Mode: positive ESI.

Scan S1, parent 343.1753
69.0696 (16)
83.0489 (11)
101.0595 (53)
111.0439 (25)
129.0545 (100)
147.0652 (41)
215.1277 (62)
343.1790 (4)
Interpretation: Composition C17H27O7+; not identified further. Elutes at 11.7 min.
Peak formulas, by exact mass: 343.1790: C17H27O7+ (precursor); 215.1277: C11H19O4+; 147.0652: C6H11O4+; 129.0545: C6H9O3+; 111.0439: C6H7O2+; 101.0595: C5H9O2+; 83.0489: C5H7O+; 69.0696: C5H9+

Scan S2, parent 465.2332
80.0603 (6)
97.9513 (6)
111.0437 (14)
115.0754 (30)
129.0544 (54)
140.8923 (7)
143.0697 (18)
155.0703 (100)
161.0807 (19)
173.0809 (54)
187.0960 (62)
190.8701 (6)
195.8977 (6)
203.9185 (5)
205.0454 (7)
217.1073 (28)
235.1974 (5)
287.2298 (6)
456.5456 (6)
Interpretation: C21H37O11+; most likely C21H36O11 as [M+H]+. No structure assigned. Elutes at 11.5 min.
Peak formulas, by exact mass: 217.1073: C10H17O5+; 187.0960: C9H15O4+; 173.0809: C8H13O4+; 161.0807: C7H13O4+; 155.0703: C8H11O3+; 143.0697: C7H11O3+; 129.0544: C6H9O3+; 115.0754: C6H11O2+; 111.0437: C6H7O2+

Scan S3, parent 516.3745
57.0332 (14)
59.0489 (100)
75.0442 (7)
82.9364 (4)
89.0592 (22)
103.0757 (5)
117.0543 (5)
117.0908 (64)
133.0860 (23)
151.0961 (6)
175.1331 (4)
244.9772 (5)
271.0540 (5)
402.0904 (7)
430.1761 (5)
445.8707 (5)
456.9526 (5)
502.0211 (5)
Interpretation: C24H54NO10+; most likely C24H50O10 as [M+NH4]+. No structure assigned. Elutes at 10.9 min.
Peak formulas, by exact mass: 175.1331: C9H19O3+; 151.0961: C6H15O4+; 133.0860: C6H13O3+; 117.0908: C6H13O2+; 117.0543: C5H9O3+; 103.0757: C5H11O2+; 89.0592: C4H9O2+; 75.0442: C3H7O2+; 59.0489: C3H7O+; 57.0332: C3H5O+
Chance of each structure for C24H50O10 [M+NH4]+: CC(CO)OCC(C)OCC(C)OCC(C)OCC(C)OCC(C)OCCOCCOCCO (in silico) (10%); CC(O)COC(C)COC(C)COC(C)COC(C)COC(C)COC(C)COC(CO)CO (in silico) (5%); not listed (85%)

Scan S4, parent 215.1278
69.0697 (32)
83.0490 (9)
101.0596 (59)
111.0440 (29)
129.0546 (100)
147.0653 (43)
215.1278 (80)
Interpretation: Composition C11H19O4+; not identified further. Elutes at 11.6 min.
Peak formulas, by exact mass: 215.1278: C11H19O4+ (precursor); 147.0653: C6H11O4+ loss of C5H8; 129.0546: C6H9O3+ loss of C5H10O; 111.0440: C6H7O2+; 101.0596: C5H9O2+; 83.0490: C5H7O+; 69.0697: C5H9+

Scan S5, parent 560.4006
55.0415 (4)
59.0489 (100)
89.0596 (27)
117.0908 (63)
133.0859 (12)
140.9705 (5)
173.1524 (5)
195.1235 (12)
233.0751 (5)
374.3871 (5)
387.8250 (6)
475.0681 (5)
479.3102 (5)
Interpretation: C26H58NO11+; most likely C26H54O11 as [M+NH4]+. No structure assigned. Elutes at 11.2 min.
Peak formulas, by exact mass: 195.1235: C8H19O5+; 133.0859: C6H13O3+; 117.0908: C6H13O2+; 89.0596: C4H9O2+; 59.0489: C3H7O+
Chance of each structure for C26H54O11 [M+NH4]+: CC(CO)OCC(C)OCC(C)OCC(C)OCC(C)OCC(C)OCCOCCOCCOCCO (in silico) (16%); CC(O)COCC(COCC(C)O)(COCC(C)OCC(C)O)COCC(C)OCC(C)OCC(C)O (3%); not listed (81%)

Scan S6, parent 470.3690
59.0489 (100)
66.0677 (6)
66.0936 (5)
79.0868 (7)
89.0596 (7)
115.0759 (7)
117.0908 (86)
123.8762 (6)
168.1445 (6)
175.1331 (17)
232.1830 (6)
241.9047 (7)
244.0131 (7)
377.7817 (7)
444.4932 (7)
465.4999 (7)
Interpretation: C23H52NO8+; most likely C23H48O8 as [M+NH4]+. No structure assigned. Elutes at 11.4 min.
Peak formulas, by exact mass: 175.1331: C9H19O3+; 117.0908: C6H13O2+; 115.0759: C6H11O2+; 89.0596: C4H9O2+; 59.0489: C3H7O+
Chance of each structure for C23H48O8 [M+NH4]+: CCOCC(C)OCC(C)OCC(C)OCC(C)OCC(C)OCC(C)OCC(C)O (19%); CCOC(C)COC(C)COC(C)COC(C)COC(C)COC(C)COC(C)CO (18%); not listed (63%)

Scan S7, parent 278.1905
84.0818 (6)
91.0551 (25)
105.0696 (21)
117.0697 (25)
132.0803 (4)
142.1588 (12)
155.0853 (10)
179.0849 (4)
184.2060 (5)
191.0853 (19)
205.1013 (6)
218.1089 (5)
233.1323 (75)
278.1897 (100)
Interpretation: Composition C20H24N+; not identified further. Elutes at 10.8 min.
Peak formulas, by exact mass: 278.1897: C20H24N+ (precursor); 233.1323: C18H17+ loss of C2H7N; 205.1013: C16H13+ loss of C4H11N; 191.0853: C15H11+ loss of C5H13N; 179.0849: C14H11+ loss of C6H13N; 155.0853: C12H11+; 132.0803: C9H10N+; 117.0697: C9H9+; 105.0696: C8H9+; 91.0551: C7H7+

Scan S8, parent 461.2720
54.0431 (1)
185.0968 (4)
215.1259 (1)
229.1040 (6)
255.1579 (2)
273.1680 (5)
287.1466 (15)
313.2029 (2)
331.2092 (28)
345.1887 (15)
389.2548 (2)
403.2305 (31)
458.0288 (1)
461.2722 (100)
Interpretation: C21H42NaO9+; most likely C21H42O9 as [M+Na]+. No structure assigned. Elutes at 11.4 min.
Peak formulas, by exact mass: 461.2722: C21H42NaO9+ (precursor); 403.2305: C18H36NaO8+ loss of C3H6O; 345.1887: C15H30NaO7+; 331.2092: C15H32NaO6+; 287.1466: C12H24NaO6+; 273.1680: C12H26NaO5+; 229.1040: C9H18NaO5+; 215.1259: C9H20NaO4+; 185.0968: C13H13O+
Chance of each structure for C21H42O9 [M+Na]+: CC(O)COC(C)COC(C)COC(C)COC(C)COC(C)COC(C)C(=O)O (in silico) (8%); CC(O)COC(C)COC(C)COC(C)COC(C)COC(C)COCCC(=O)O (6%); CC(=O)COC(C)COC(CO)COC(C)COC(C)COC(C)COC(C)CO (in silico) (5%); not listed (81%)

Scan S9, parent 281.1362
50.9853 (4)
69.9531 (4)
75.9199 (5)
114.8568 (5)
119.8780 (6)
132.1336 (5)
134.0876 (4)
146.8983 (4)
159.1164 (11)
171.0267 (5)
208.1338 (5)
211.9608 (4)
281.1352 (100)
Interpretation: Not annotated. Elutes at 11.1 min.

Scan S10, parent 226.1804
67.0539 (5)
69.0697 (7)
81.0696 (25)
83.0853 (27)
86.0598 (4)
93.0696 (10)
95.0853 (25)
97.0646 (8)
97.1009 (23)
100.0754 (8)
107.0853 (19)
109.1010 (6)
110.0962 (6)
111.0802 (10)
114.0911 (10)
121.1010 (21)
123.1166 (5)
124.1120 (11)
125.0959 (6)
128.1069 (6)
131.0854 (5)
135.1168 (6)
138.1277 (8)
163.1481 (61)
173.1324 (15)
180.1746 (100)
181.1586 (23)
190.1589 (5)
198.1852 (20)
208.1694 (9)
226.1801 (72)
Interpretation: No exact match. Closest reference: Brassylic acid, O=C(O)CCCCCCCCCCCC(=O)O ([M+H-H2O]+ 227.1642), shifted by -0.9840 (+HN -O). Ion formula C13H24NO2+. The link is tentative. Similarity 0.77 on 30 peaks. Elutes at 11.8 min.
Peak formulas, by exact mass: 226.1801: C13H24NO2+ (precursor); 208.1694: C13H22NO+ loss of H2O; 190.1589: C13H20N+ loss of 2 H2O; 181.1586: C12H21O+ loss of CH3NO; 180.1746: C12H22N+ loss of CH2O2; 173.1324: C13H17+ loss of 2 H2O + NH3; 163.1481: C12H19+ loss of CH5NO2; 138.1277: C9H16N+ loss of C4H8O2; 135.1168: C10H15+ loss of C3H9NO2; 131.0854: C10H11+ loss of C3H13NO2; 128.1069: C7H14NO+ loss of C6H10O; 125.0959: C8H13O+; 124.1120: C8H14N+; 123.1166: C9H15+; 121.1010: C9H13+; 114.0911: C6H12NO+; 111.0802: C7H11O+; 110.0962: C7H12N+; 109.1010: C8H13+; 107.0853: C8H11+; 100.0754: C5H10NO+; 97.1009: C7H13+; 97.0646: C6H9O+; 95.0853: C7H11+; 93.0696: C7H9+; 83.0853: C6H11+; 81.0696: C6H9+

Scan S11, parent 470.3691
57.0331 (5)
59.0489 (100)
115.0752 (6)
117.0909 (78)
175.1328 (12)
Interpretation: C23H52NO8+; most likely C23H48O8 as [M+NH4]+. No structure assigned. Likely class: Organooxygen compounds. Elutes at 11.5 min.
Peak formulas, by exact mass: 175.1328: C9H19O3+; 117.0909: C6H13O2+; 115.0752: C6H11O2+; 59.0489: C3H7O+; 57.0331: C3H5O+
Chance of each structure for C23H48O8 [M+NH4]+: CCOCC(C)OCC(C)OCC(C)OCC(C)OCC(C)OCC(C)OCC(C)O (19%); CCOC(C)COC(C)COC(C)COC(C)COC(C)COC(C)COC(C)CO (18%); not listed (63%)

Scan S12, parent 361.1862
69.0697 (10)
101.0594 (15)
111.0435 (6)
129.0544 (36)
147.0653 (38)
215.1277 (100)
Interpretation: C17H29O8+; most likely C17H28O8 as [M+H]+. No structure assigned. Elutes at 11.6 min.
Peak formulas, by exact mass: 215.1277: C11H19O4+; 147.0653: C6H11O4+; 129.0544: C6H9O3+; 111.0435: C6H7O2+; 101.0594: C5H9O2+; 69.0697: C5H9+
Chance of each structure for C17H28O8 [M+H]+: CC(C)(COC(=O)CCCCC(=O)O)COC(=O)CCCCC(=O)O (46%); 6-[5-(5-carboxypentanoyloxy)pentoxy]-6-oxohexanoic acid, O=C(O)CCCCC(=O)OCCCCCOC(=O)CCCCC(=O)O (10%); 6-[3-(5-carboxypentanoyloxy)pentoxy]-6-oxohexanoic acid, CCC(CCOC(=O)CCCCC(=O)O)OC(=O)CCCCC(=O)O (9%); 6-[2-(5-carboxypentanoyloxy)pentoxy]-6-oxohexanoic acid, CCCC(COC(=O)CCCCC(=O)O)OC(=O)CCCCC(=O)O (5%); 6-[4-(5-carboxypentanoyloxy)pentoxy]-6-oxohexanoic acid, CC(CCCOC(=O)CCCCC(=O)O)OC(=O)CCCCC(=O)O (4%); not listed (26%)

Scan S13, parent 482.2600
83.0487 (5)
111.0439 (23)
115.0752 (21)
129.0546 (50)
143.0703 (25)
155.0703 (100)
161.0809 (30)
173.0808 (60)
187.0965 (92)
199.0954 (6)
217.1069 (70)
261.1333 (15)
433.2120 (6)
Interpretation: C21H40NO11+; most likely C21H36O11 as [M+NH4]+. No structure assigned. Elutes at 11.5 min.
Peak formulas, by exact mass: 261.1333: C12H21O6+; 217.1069: C10H17O5+; 199.0954: C10H15O4+; 187.0965: C9H15O4+; 173.0808: C8H13O4+; 161.0809: C7H13O4+; 155.0703: C8H11O3+; 143.0703: C7H11O3+; 129.0546: C6H9O3+; 115.0752: C6H11O2+; 111.0439: C6H7O2+; 83.0487: C5H7O+

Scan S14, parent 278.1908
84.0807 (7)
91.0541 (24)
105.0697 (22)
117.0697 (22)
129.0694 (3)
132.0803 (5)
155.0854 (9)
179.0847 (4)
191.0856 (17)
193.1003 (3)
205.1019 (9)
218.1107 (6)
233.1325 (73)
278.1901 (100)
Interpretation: Composition C20H24N+; not identified further. Elutes at 11.1 min.
Peak formulas, by exact mass: 278.1901: C20H24N+ (precursor); 233.1325: C18H17+ loss of C2H7N; 205.1019: C16H13+ loss of C4H11N; 193.1003: C15H13+ loss of C5H11N; 191.0856: C15H11+ loss of C5H13N; 179.0847: C14H11+ loss of C6H13N; 155.0854: C12H11+; 132.0803: C9H10N+; 129.0694: C10H9+; 117.0697: C9H9+; 105.0697: C8H9+; 91.0541: C7H7+; 84.0807: C5H10N+

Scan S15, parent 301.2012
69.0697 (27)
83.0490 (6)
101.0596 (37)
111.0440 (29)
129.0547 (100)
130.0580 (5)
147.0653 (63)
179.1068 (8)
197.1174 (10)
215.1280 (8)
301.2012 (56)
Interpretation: Composition C16H29O5+; not identified further. Elutes at 11.8 min.
Peak formulas, by exact mass: 301.2012: C16H29O5+ (precursor); 215.1280: C11H19O4+ loss of C5H10O; 197.1174: C11H17O3+; 147.0653: C6H11O4+; 129.0547: C6H9O3+; 111.0440: C6H7O2+; 101.0596: C5H9O2+; 83.0490: C5H7O+; 69.0697: C5H9+

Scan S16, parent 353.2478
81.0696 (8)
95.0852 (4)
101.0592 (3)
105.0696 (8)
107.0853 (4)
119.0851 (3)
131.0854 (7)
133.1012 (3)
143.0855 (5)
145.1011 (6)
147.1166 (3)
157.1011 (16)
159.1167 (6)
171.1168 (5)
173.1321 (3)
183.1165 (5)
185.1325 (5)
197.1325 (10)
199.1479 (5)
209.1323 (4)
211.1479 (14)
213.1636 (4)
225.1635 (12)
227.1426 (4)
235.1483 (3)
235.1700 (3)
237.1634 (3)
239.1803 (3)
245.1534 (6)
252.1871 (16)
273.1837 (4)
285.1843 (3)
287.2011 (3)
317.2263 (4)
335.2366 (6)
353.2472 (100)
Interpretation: Composition C24H33O2+; not identified further. Elutes at 10.9 min.
Peak formulas, by exact mass: 353.2472: C24H33O2+ (precursor); 335.2366: C24H31O+ loss of H2O; 317.2263: C24H29+ loss of 2 H2O; 287.2011: C19H27O2+ loss of C5H6; 285.1843: C19H25O2+ loss of C5H8; 252.1871: C19H24+•; 245.1534: C16H21O2+; 237.1634: C18H21+; 235.1700: C15H23O2+; 235.1483: C18H19+; 227.1426: C16H19O+; 225.1635: C17H21+; 213.1636: C16H21+; 211.1479: C16H19+; 209.1323: C16H17+; 199.1479: C15H19+; 197.1325: C15H17+; 185.1325: C14H17+; 183.1165: C14H15+; 173.1321: C13H17+; 171.1168: C13H15+; 159.1167: C12H15+; 157.1011: C12H13+; 147.1166: C11H15+; 145.1011: C11H13+; 143.0855: C11H11+; 133.1012: C10H13+; 131.0854: C10H11+; 119.0851: C9H11+; 107.0853: C8H11+; 105.0696: C8H9+; 101.0592: C5H9O2+; 95.0852: C7H11+; 81.0696: C6H9+

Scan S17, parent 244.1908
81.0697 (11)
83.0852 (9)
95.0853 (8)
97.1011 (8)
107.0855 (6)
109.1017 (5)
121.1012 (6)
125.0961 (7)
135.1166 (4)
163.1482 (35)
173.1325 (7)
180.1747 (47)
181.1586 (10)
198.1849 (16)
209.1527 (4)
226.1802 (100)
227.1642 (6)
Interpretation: C13H26NO3+; most likely C13H25NO3 as [M+H]+. No structure assigned. Likely class: Fatty Acyls. Elutes at 11.9 min.
Peak formulas, by exact mass: 227.1642: C13H23O3+ loss of NH3; 226.1802: C13H24NO2+ loss of H2O; 209.1527: C13H21O2+ loss of H2O + NH3; 198.1849: C12H24NO+ loss of CH2O2; 181.1586: C12H21O+ loss of CH5NO2; 180.1747: C12H22N+ loss of CH2O2 + H2O; 173.1325: C13H17+ loss of H9NO3; 163.1482: C12H19+ loss of CH7NO3; 135.1166: C10H15+; 125.0961: C8H13O+; 121.1012: C9H13+; 109.1017: C8H13+; 107.0855: C8H11+; 97.1011: C7H13+; 95.0853: C7H11+; 83.0852: C6H11+; 81.0697: C6H9+
Chance of each structure for C13H25NO3 [M+H]+: 13-amino-13-oxotridecanoic acid, NC(=O)CCCCCCCCCCCC(=O)O (in silico) (21%); not listed (79%)

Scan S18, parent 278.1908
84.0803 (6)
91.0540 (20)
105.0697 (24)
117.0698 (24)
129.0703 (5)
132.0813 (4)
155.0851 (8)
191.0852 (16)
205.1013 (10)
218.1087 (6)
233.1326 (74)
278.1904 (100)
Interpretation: Level 2: Amitriptyline | C20H23N | [M+H]+ | CN(C)CCC=C1c2ccccc2CCc2ccccc21. Elutes at 11.1 min.
Peak formulas, by exact mass: 278.1904: C20H24N+ (precursor); 233.1326: C18H17+ loss of C2H7N; 205.1013: C16H13+ (piece *C=C1c2ccccc2CCc2ccccc21); 191.0852: C15H11+ loss of C5H13N; 155.0851: C12H11+; 129.0703: C10H9+; 117.0698: C9H9+; 105.0697: C8H9+; 91.0540: C7H7+ benzyl/tropylium; 84.0803: C5H10N+

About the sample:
Instrument: Q Exactive
Study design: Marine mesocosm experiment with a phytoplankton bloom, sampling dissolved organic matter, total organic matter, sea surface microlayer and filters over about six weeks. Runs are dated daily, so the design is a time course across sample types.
This injection: run type: blank
Dataset: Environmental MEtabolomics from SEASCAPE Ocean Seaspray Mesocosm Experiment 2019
